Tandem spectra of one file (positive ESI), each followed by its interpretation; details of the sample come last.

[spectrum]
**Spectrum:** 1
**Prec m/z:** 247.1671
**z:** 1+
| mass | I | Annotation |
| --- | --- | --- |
| 81.0705 | 13 |  |
| 93.0703 | 10 |  |
| 95.0860 | 15 |  |
| 107.0859 | 14 |  |
| 109.0651 | 11 |  |
| 109.1016 | 14 |  |
| 119.0858 | 11 |  |
| 121.1016 | 15 |  |
| 123.0807 | 12 |  |
| 123.1171 | 10 |  |
| 124.0872 | 999 | C6H10N3+ |
| 125.0905 | 64 |  |
| 133.1013 | 12 |  |
| 135.1169 | 13 |  |
| 137.0961 | 12 |  |
| 147.1168 | 10 |  |
| 148.0871 | 30 |  |
| 161.0961 | 49 |  |
| 165.1136 | 22 |  |
| 189.1135 | 21 |  |
| 193.1223 | 11 |  |
| 206.1403 | 22 |  |
| 225.0430 | 202 |  |
| 226.0428 | 25 |  |
| 227.0222 | 26 |  |
| 245.2289 | 17 |  |
| 247.1675 | 68 | C12H19N6+ precursor |
Interpretation: Composition C12H19N6+; not identified further. RT = 11.0 min

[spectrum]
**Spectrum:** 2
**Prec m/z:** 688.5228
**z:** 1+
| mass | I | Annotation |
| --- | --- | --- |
| 57.0706 | 77 | C4H9+ |
| 59.0499 | 95 | C3H7O+ |
| 64.9781 | 39 |  |
| 69.0706 | 67 | C5H9+ |
| 71.0863 | 60 | C5H11+ |
| 73.0291 | 37 |  |
| 81.0705 | 44 | C6H9+ |
| 83.0862 | 52 | C6H11+ |
| 85.1018 | 40 |  |
| 87.0447 | 155 | C4H7O2+ |
| 89.0603 | 999 | C4H9O2+ |
| 90.0637 | 39 |  |
| 95.0861 | 82 | C7H11+ |
| 97.0653 | 35 |  |
| 97.1017 | 55 | C7H13+ |
| 109.1016 | 79 | C8H13+ |
| 111.1173 | 35 |  |
| 121.1016 | 37 |  |
| 123.0807 | 39 |  |
| 123.1171 | 46 | C9H15+ |
| 131.0704 | 41 | C6H11O3+ |
| 133.0861 | 791 | C6H13O3+ |
| 134.0894 | 42 |  |
| 177.1123 | 264 | C8H17O4+ |
| 221.1386 | 50 | C10H21O5+ |
| 283.1749 | 37 |  |
| 503.3065 | 223 | C22H47O12+ |
| 504.3099 | 44 |  |
Interpretation: Likely formula C34H70O12 ([M+NH4]+, ion C34H74NO12+). Class: Organooxygen compounds. RT = 11.1 min.
Chance of each structure for C34H70O12 [M+NH4]+: CCCCCCCCCCCCOCCOCCOCCOCCOCCOCCOCCOCCOCCOCCOCCO, p=36%; CCCCCCCCCCC(C)OCCOCCOCCOCCOCCOCCOCCOCCOCCOCCOCCO (in silico), p=4%; not listed, p=60%

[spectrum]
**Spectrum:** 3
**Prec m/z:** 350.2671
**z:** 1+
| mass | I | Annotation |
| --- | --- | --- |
| 57.0707 | 87 | C4H9+ |
| 69.0706 | 48 | C5H9+ |
| 71.0497 | 19 |  |
| 71.0863 | 67 | C5H11+ |
| 81.0705 | 40 | C6H9+ |
| 83.0862 | 39 | C6H11+ |
| 85.1018 | 44 | C6H13+ |
| 89.0604 | 82 |  |
| 95.0860 | 71 | C7H11+ |
| 107.0858 | 20 |  |
| 109.0651 | 20 |  |
| 109.1017 | 87 | C8H13+ |
| 121.1015 | 52 | C9H13+ |
| 123.0807 | 42 | C8H11O+ |
| 123.1171 | 64 | C9H15+ |
| 135.1171 | 19 |  |
| 137.1324 | 37 | C10H17+ |
| 149.0234 | 19 |  |
| 149.1323 | 25 |  |
| 151.0966 | 114 |  |
| 151.1481 | 24 |  |
| 293.1356 | 39 |  |
| 304.2611 | 647 | C18H35NNaO+ loss of CH2O2 |
| 305.2645 | 151 |  |
| 333.2784 | 68 |  |
| 333.2998 | 25 |  |
| 348.2875 | 49 |  |
| 350.2666 | 999 | C19H37NNaO3+ precursor |
Interpretation: Composition C19H37NNaO3+; not identified further. Another ion of the same compound would help confirm this. RT = 11.1 min

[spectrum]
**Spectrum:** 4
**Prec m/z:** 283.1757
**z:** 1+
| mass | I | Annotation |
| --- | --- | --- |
| 57.0706 | 250 | C4H9+ |
| 69.0706 | 304 | C5H9+ |
| 71.0863 | 155 | C5H11+ |
| 81.0705 | 188 | C6H9+ |
| 83.0862 | 331 | C6H11+ |
| 85.1018 | 100 | C6H13+ |
| 89.0603 | 999 | C4H9O2+ |
| 95.0861 | 238 | C7H11+ |
| 97.0653 | 128 | C6H9O+ |
| 97.1017 | 308 | C7H13+ |
| 99.0810 | 226 | C6H11O+ |
| 100.0761 | 117 |  |
| 109.1016 | 222 | C8H13+ |
| 111.0809 | 98 | C7H11O+ |
| 111.1172 | 164 | C8H15+ |
| 114.0916 | 122 |  |
| 121.1015 | 163 | C9H13+ |
| 123.1171 | 116 | C9H15+ |
| 133.0861 | 541 | C6H13O3+ |
| 135.1171 | 169 | C10H15+ |
| 149.1327 | 153 | C11H17+ |
| 163.1481 | 102 |  |
| 177.1123 | 115 | C8H17O4+ |
| 186.2219 | 338 |  |
| 247.2422 | 295 |  |
| 265.2527 | 309 |  |
| 281.2591 | 285 |  |
| 283.1756 | 194 | C12H27O7+ precursor |
Interpretation: Composition C12H27O7+; not identified further. May be an in-source fragment. RT = 11.1 min

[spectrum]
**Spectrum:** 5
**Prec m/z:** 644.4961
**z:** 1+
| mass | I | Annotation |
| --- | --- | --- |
| 57.0708 | 35 | C4H9+ |
| 59.0500 | 25 |  |
| 69.0707 | 28 | C5H9+ |
| 71.0863 | 25 | C5H11+ |
| 73.0655 | 24 | C4H9O+ |
| 83.0862 | 22 | C6H11+ |
| 87.0446 | 80 | C4H7O2+ |
| 89.0603 | 999 | C4H9O2+ |
| 90.0637 | 40 |  |
| 90.9772 | 19 |  |
| 95.0861 | 29 |  |
| 109.1016 | 32 |  |
| 117.0914 | 24 | C6H13O2+ |
| 121.1016 | 21 |  |
| 123.0421 | 25 |  |
| 123.0811 | 20 |  |
| 123.1172 | 23 |  |
| 131.0707 | 39 | C6H11O3+ |
| 133.0861 | 801 | C6H13O3+ |
| 134.0895 | 40 |  |
| 177.1123 | 253 | C8H17O4+ |
| 221.1384 | 48 | C10H21O5+ |
| 327.2018 | 25 | C14H31O8+ |
| 371.2274 | 26 |  |
| 415.2532 | 27 |  |
| 459.2805 | 306 | C20H43O11+ |
| 460.2824 | 45 |  |
| 644.4950 | 23 | C32H70NO11+ precursor |
Interpretation: Level 3: related to the [M+NH4]+ ion of Polidocanol, CCCCCCCCCCCCOCCOCCOCCOCCOCCOCCOCCOCCOCCO, with +C2H4O (+44.0262 Da). 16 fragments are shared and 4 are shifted. That gives C32H66O11 ([M+NH4]+). Treat the relationship as a lead only. RT = 11.1 min

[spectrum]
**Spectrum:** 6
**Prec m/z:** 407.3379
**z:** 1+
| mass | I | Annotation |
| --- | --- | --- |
| 57.0706 | 45 | C4H9+ |
| 69.0705 | 27 |  |
| 71.0862 | 33 | C5H11+ |
| 81.0706 | 22 |  |
| 83.0861 | 32 |  |
| 85.1017 | 23 | C6H13+ |
| 89.0603 | 999 |  |
| 90.0636 | 40 |  |
| 95.0860 | 50 |  |
| 97.0653 | 34 |  |
| 109.1016 | 53 |  |
| 111.0807 | 23 |  |
| 113.0602 | 26 |  |
| 121.1016 | 23 |  |
| 123.0807 | 44 |  |
| 123.1172 | 40 |  |
| 133.0861 | 695 |  |
| 134.0893 | 41 |  |
| 151.0966 | 62 | C6H15O4+ |
| 177.1122 | 113 |  |
| 195.1229 | 98 | C8H19O5+ |
| 237.1095 | 22 |  |
| 239.1490 | 569 | C10H23O6+ |
| 240.1524 | 61 |  |
| 360.3238 | 237 |  |
| 361.3279 | 61 |  |
| 367.1980 | 22 |  |
| 407.3361 | 95 | C22H47O6+ precursor |
Interpretation: Level 3: C22H46O6 | [M+H]+ | Laureth-5 or isomer | C(CC)CCCCCCCCCOCCOCCOCCOCCOCCO The spectrum does not place double bonds or branches. Class: Organic oxygen compounds / Organooxygen compounds. RT = 11.1 min

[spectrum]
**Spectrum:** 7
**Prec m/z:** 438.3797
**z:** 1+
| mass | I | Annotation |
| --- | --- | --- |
| 57.0706 | 522 | C4H9+ |
| 69.0706 | 116 | C5H9+ |
| 71.0863 | 536 | C5H11+ |
| 81.0706 | 58 | C6H9+ |
| 83.0861 | 77 | C6H11+ |
| 85.1018 | 353 | C6H13+ |
| 87.0446 | 68 | C4H7O2+ |
| 89.0603 | 999 |  |
| 90.0637 | 55 |  |
| 95.0861 | 93 | C7H11+ |
| 97.0654 | 58 | C6H9O+ |
| 97.1018 | 74 | C7H13+ |
| 109.1016 | 163 | C8H13+ |
| 121.1017 | 58 | C9H13+ |
| 123.0419 | 87 |  |
| 123.0806 | 97 | C8H11O+ |
| 123.1171 | 77 | C9H15+ |
| 133.0861 | 811 |  |
| 134.0895 | 59 |  |
| 151.0967 | 92 | C6H15O4+ |
| 177.1125 | 154 |  |
| 193.0838 | 58 |  |
| 209.0788 | 76 |  |
| 239.1490 | 808 | C10H23O6+ |
| 240.1523 | 92 |  |
| 371.1632 | 87 |  |
| 421.3527 | 589 | C23H49O6+ loss of NH3 |
| 422.3558 | 140 |  |
Interpretation: Likely formula C23H48O6 ([M+NH4]+, ion C23H52NO6+). Class: Organooxygen compounds. RT = 11.1 min.
Chance of each structure for C23H48O6 [M+NH4]+: 2-[2-[2-[2-(2-tridecoxyethoxy)ethoxy]ethoxy]ethoxy]ethanol, CCCCCCCCCCCCCOCCOCCOCCOCCOCCO, p=30%; not listed, p=70%

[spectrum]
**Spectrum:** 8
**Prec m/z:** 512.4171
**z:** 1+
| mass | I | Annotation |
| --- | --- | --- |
| 57.0706 | 34 |  |
| 71.0861 | 27 |  |
| 73.0653 | 14 |  |
| 83.0859 | 15 |  |
| 85.1017 | 19 |  |
| 87.0445 | 25 |  |
| 89.0603 | 999 | C4H9O2+ |
| 90.0637 | 26 |  |
| 95.0859 | 16 |  |
| 97.0654 | 15 |  |
| 103.0560 | 14 |  |
| 109.1015 | 23 |  |
| 123.1170 | 14 |  |
| 127.0755 | 19 |  |
| 131.0705 | 17 |  |
| 133.0860 | 826 | C6H13O3+ |
| 134.0895 | 53 |  |
| 177.1122 | 225 | C8H17O4+ |
| 178.1156 | 19 |  |
| 210.9821 | 19 |  |
| 221.1384 | 36 |  |
| 239.1490 | 38 |  |
| 283.1747 | 44 |  |
| 311.1634 | 42 |  |
| 327.2013 | 723 |  |
| 328.2047 | 100 |  |
| 495.3873 | 18 |  |
| 512.4153 | 34 | C26H58NO8+ precursor |
Interpretation: Likely formula C26H54O8 ([M+NH4]+, ion C26H58NO8+). Class: Organooxygen compounds. RT = 11.1 min.
Chance of each structure for C26H54O8 [M+NH4]+: Dodecylheptaglycol, CCCCCCCCCCCCOCCOCCOCCOCCOCCOCCOCCO, p=30%; CCCCCCCCCCC(C)OCCOCCOCCOCCOCCOCCOCCO (in silico), p=5%; not listed, p=65%

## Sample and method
MS platform: Q Exactive HF-X
Study design: Interlaboratory comparison of LC-MS analysis of marine dissolved organic matter and algal extracts. Runs are replicate injections of DOM samples and blanks from one lab in positive mode.
Method: positive mode, MS2, Q Exactive HF-X
Run type: blank
Title: DOM Interlab-LCMS 2021 - lab 18
